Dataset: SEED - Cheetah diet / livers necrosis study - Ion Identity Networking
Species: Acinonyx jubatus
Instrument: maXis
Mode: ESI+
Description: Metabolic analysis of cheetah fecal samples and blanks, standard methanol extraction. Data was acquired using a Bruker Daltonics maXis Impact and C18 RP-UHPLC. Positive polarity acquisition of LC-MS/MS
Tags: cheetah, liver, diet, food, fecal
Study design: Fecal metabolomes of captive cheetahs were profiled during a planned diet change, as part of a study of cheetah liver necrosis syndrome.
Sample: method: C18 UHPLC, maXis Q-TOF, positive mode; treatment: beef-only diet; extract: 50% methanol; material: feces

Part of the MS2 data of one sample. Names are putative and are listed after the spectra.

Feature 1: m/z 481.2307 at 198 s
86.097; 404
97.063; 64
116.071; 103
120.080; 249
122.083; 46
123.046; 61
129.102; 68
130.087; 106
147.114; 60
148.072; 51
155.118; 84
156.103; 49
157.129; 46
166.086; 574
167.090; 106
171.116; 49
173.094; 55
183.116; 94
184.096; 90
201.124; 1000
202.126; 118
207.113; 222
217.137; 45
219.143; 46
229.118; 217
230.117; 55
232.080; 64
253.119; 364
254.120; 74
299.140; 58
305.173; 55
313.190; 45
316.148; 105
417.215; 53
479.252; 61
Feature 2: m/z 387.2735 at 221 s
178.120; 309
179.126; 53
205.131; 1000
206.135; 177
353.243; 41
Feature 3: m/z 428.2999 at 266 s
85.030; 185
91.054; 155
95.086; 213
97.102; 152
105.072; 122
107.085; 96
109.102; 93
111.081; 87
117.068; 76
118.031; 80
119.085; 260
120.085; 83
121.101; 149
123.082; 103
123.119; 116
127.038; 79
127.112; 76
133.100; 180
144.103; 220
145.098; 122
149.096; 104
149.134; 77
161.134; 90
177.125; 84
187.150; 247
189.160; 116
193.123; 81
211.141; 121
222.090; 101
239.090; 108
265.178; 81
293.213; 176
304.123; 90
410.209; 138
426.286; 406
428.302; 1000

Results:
1 (481.2307): C22H33N4O8+; most likely C22H32N4O8 as [M+H]+. No structure assigned.
Fragment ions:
86.097: C5H12N+
116.071: C5H10NO2+
120.080: C8H10N+
129.102: C6H13N2O+
130.087: C6H12NO2+
148.072: C4H10N3O3+
155.118: C8H15N2O+
156.103: C8H14NO2+
166.086: C9H12NO2+
183.116: C14H15+
201.124: C9H17N2O3+
207.113: C11H15N2O2+
229.118: C10H17N2O4+
253.119: C12H17N2O4+
299.140: C17H19N2O3+
305.173: C13H25N2O6+
313.190: C19H25N2O2+
417.215: C21H29N4O5+ (CH2O2 + H2O lost)
Possible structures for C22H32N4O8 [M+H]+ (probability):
8% CC(C)CC(NC(=O)C(N)CC(=O)O)C(=O)NC(CO)C(=O)NC(Cc1ccccc1)C(=O)O (in silico)
6% CCC(C)C(NC(=O)C(N)CC(=O)O)C(=O)NC(CO)C(=O)NC(Cc1ccccc1)C(=O)O (in silico)
86% something else
2 (387.2735): The ion is C20H36N4NaO2+.
Fragment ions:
178.120: C9H17NNaO+
205.131: C10H18N2NaO+
3 (428.2999): Lipid: CAR 16:2;O2 (C23H41NO6, [M+H]+).
Fragment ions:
91.054: C7H7+
95.086: C7H11+
97.102: C7H13+
107.085: C8H11+
109.102: C8H13+
111.081: C7H11O+
119.085: C9H11+
121.101: C9H13+
123.082: C8H11O+
127.112: C8H15O+
144.103: C7H14NO2+
149.096: C10H13O+
149.134: C11H17+
193.123: C12H17O2+
222.090: C12H14O4+•
293.213: C18H29O3+
428.302: C23H42NO6+ (precursor)
